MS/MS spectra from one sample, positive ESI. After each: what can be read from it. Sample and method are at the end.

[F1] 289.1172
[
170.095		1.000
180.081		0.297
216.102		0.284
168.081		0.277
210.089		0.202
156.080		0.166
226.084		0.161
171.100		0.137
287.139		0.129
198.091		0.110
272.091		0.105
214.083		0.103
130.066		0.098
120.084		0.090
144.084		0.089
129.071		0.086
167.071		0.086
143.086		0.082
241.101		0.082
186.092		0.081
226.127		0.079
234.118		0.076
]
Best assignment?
Ion C15H17N2O4+, likely [M+H]+ of C15H16N2O4; structure open. (p = 0.94). tR 2.6 min.
Ranked candidates for C15H16N2O4 [M+H]+: O=C(O)CCC1NC(C(=O)O)Cc2c1[nH]c1ccccc21: 0.49 | O=C(O)CCC1(C(=O)O)NCCc2c1[nH]c1ccccc21: 0.09 | other: 0.42
Peaks: 129.071 = C10H9+ | 143.086 = C11H11+ | 156.080 = C11H10N+ | 167.071 = C9H11O3+ | 168.081 = C12H10N+ | 170.095 = C12H12N+ | 180.081 = C13H10N+ | 186.092 = C12H12NO+ | 198.091 = C13H12NO+ (loss of C2H5NO3) | 210.089 = C11H14O4+• | 216.102 = C13H14NO2+ (loss of C2H3NO2) | 272.091 = C15H14NO4+ (loss of NH3)

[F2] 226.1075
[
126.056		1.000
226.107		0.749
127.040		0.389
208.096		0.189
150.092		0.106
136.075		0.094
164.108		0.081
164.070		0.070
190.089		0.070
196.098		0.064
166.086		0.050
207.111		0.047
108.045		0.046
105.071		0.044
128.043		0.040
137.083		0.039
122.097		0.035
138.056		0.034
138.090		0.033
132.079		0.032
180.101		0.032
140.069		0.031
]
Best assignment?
The ion is C11H16NO4+. (p = 0.92). tR 0.7 min.
Peaks: 108.045 = C6H6NO+ | 126.056 = C6H8NO2+ | 127.040 = C6H7O3+ (loss of C5H9NO) | 136.075 = C8H10NO+ (loss of C3H6O3) | 150.092 = C9H12NO+ (loss of C2H4O3) | 164.070 = C9H10NO2+ (loss of C2H6O2) | 166.086 = C9H12NO2+ (loss of C2H4O2) | 196.098 = C10H14NO3+ (loss of CH2O) | 208.096 = C11H14NO3+ (loss of H2O) | 226.107 = C11H16NO4+ (precursor)

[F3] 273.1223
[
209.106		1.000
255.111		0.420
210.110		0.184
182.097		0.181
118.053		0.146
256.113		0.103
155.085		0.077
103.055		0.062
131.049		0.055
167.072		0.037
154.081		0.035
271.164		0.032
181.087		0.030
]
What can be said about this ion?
Ion C15H17N2O3+, likely [M+H]+ of C15H16N2O3; structure open. Likely class: Carboxylic acids and derivatives. (p = 0.98). tR 2.8 min.
Peaks: 103.055 = C8H7+ | 118.053 = C7H6N2+• | 131.049 = C9H7O+ | 155.085 = C12H11+ | 182.097 = C13H12N+ (loss of C2H5NO3) | 209.106 = C14H13N2+ (loss of CH2O2 + H2O) | 255.111 = C15H15N2O2+ (loss of H2O)

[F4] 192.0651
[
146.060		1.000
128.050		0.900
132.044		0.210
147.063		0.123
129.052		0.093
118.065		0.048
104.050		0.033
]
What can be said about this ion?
[M+H]+, C10H9NO3, OC(=O)CC1C(O)=Nc2ccccc21, (2-oxo-2,3-dihydro-1H-indol-3-yl)acetic acid [level 2]. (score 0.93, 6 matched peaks). tR 2.8 min.
Peaks: 104.050 = C7H6N+ (loss of C3H4O3) | 118.065 = C8H8N+ (loss of C2H2O3) | 128.050 = C9H6N+ (loss of CH2O2 + H2O) | 132.044 = C8H6NO+ (loss of C2H4O2) | 146.060 = C9H8NO+ (loss of CH2O2)

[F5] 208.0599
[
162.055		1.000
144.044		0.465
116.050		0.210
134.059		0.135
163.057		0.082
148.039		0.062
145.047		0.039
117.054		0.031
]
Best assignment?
Ion C10H10NO4+, likely [M+H]+ of C10H9NO4; structure open. (p = 1.00). tR 1.7 min.
Ranked candidates for C10H9NO4 [M+H]+: 2-(7-hydroxy-2-oxo-1,3-dihydroindol-3-yl)acetic acid, O=C(O)CC1C(=O)Nc2c(O)cccc21: 0.14 | 2-(6-hydroxy-2-oxo-1,3-dihydroindol-3-yl)acetic acid, O=C(O)CC1C(=O)Nc2cc(O)ccc21: 0.05 | 2-(5-hydroxy-2-oxo-1,3-dihydroindol-3-yl)acetic acid, O=C(O)CC1C(=O)Nc2ccc(O)cc21 (in silico): 0.03 | other: 0.78
Peaks: 116.050 = C8H6N+ (loss of C2H4O4) | 134.059 = C8H8NO+ (loss of C2H2O3) | 144.044 = C9H6NO+ (loss of CH2O2 + H2O) | 148.039 = C8H6NO2+ (loss of C2H4O2) | 162.055 = C9H8NO2+ (loss of CH2O2)

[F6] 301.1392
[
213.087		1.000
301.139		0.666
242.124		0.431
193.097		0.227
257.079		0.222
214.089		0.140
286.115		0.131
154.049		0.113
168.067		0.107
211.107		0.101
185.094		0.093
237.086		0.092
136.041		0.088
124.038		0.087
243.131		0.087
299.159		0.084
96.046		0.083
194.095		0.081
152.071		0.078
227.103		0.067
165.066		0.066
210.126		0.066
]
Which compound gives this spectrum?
Ion C13H21N2O6+, likely [M+H]+ of C13H20N2O6; structure open. Likely class: Carboxylic acids and derivatives. (p = 0.91). tR 0.4 min.
Peaks: 152.071 = C8H10NO2+ | 154.049 = C7H8NO3+ | 165.066 = C8H9N2O2+ | 168.067 = C11H8N2+• | 193.097 = C10H13N2O2+ | 211.107 = C10H15N2O3+ (loss of C3H6O3) | 213.087 = C9H13N2O4+ (loss of C4H8O2) | 227.103 = C10H15N2O4+ (loss of C3H6O2) | 237.086 = C11H13N2O4+ (loss of C2H8O2) | 286.115 = C12H18N2O6+• | 301.139 = C13H21N2O6+ (precursor)

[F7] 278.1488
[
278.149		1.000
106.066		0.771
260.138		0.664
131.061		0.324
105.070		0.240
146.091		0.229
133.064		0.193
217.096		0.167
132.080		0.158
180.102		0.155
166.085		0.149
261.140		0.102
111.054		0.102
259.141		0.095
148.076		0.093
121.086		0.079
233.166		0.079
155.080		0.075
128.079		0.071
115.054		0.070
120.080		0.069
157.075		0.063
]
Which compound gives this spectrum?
Tentative composition C14H20N3O3+. (p = 0.77). tR 2.7 min.
Peaks: 105.070 = C8H9+ | 106.066 = C7H8N+ | 111.054 = C5H7N2O+ | 115.054 = C9H7+ | 120.080 = C8H10N+ | 121.086 = C5H13O3+ | 131.061 = C8H7N2+ | 132.080 = C9H10N+ | 133.064 = C9H9O+ | 148.076 = C9H10NO+ | 166.085 = C9H12NO2+ | 180.102 = C10H14NO2+ (loss of C4H6N2O) | 217.096 = C12H13N2O2+ (loss of C2H7NO) | 260.138 = C14H18N3O2+ (loss of H2O) | 278.149 = C14H20N3O3+ (precursor)

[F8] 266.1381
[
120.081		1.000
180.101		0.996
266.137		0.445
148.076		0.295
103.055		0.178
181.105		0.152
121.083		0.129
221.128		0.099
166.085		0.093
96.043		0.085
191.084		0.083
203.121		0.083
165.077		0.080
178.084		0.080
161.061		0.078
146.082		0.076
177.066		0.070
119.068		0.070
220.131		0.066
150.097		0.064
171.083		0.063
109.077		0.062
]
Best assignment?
The ion is C14H20NO4+. Likely class: Carboxylic acids and derivatives. (p = 0.99). tR 1.5 min.
Peaks: 103.055 = C8H7+ | 120.081 = C8H10N+ | 148.076 = C9H10NO+ | 166.085 = C9H12NO2+ | 180.101 = C10H14NO2+ (loss of C4H6O2) | 266.137 = C14H20NO4+ (precursor)

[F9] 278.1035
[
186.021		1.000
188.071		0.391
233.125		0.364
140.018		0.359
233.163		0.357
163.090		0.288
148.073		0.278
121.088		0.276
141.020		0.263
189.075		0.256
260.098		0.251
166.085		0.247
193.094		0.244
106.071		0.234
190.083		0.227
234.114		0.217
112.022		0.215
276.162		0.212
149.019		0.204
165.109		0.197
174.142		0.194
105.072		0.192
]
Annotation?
Unassigned. tR 1.6 min.

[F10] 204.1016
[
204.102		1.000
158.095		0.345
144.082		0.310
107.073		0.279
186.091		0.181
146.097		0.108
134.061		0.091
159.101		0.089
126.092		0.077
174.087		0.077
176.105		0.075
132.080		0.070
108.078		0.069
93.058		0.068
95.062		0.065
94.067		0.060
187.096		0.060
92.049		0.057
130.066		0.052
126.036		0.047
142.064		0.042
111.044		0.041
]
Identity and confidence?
The ion is C12H14NO2+. (p = 0.99). tR 0.5 min.
Ranked candidates for C12H13NO2 [M+H]+: Cc1ccc(Cc2ccc(CO)o2)cn1 (in silico): 0.11 | other: 0.89
Peaks: 92.049 = C6H6N+ | 93.058 = C6H7N+• | 107.073 = C7H9N+• | 111.044 = C6H7O2+ (loss of C6H7N) | 130.066 = C9H8N+ (loss of C3H6O2) | 132.080 = C9H10N+ (loss of C3H4O2) | 144.082 = C10H10N+ (loss of C2H4O2) | 146.097 = C10H12N+ (loss of C2H2O2) | 158.095 = C11H12N+ (loss of CH2O2) | 186.091 = C12H12NO+ (loss of H2O) | 204.102 = C12H14NO2+ (precursor)

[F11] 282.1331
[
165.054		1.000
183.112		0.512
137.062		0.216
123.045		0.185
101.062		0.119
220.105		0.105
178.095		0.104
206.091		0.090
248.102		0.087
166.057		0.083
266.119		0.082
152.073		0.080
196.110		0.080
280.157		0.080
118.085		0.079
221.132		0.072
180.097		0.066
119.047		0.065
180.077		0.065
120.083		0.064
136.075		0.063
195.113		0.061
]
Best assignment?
The ion is C14H20NO5+. Likely class: Carboxylic acids and derivatives. (p = 0.99). tR 1.1 min.
Peaks: 118.085 = C5H12NO2+ | 123.045 = C7H7O2+ | 136.075 = C8H10NO+ | 165.054 = C9H9O3+

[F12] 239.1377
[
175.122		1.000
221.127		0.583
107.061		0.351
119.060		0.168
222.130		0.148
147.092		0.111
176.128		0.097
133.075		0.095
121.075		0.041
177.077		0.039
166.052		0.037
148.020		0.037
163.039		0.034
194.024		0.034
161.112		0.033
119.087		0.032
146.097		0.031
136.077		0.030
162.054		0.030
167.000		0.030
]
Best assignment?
Ion C12H19N2O3+, likely [M+H]+ of C12H18N2O3; structure open. (p = 0.96). tR 2.3 min.
Peaks: 107.061 = C6H7N2+ | 119.060 = C7H7N2+ | 121.075 = C7H9N2+ | 147.092 = C9H11N2+ (loss of C3H8O3) | 175.122 = C11H15N2+ (loss of CH2O2 + H2O) | 221.127 = C12H17N2O2+ (loss of H2O)

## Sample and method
Organism or sample type: Homo sapiens
MS platform: maXis
Method: aqueous extract, maXis
Material: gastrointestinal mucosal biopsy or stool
Data set: Human dataset
Accession: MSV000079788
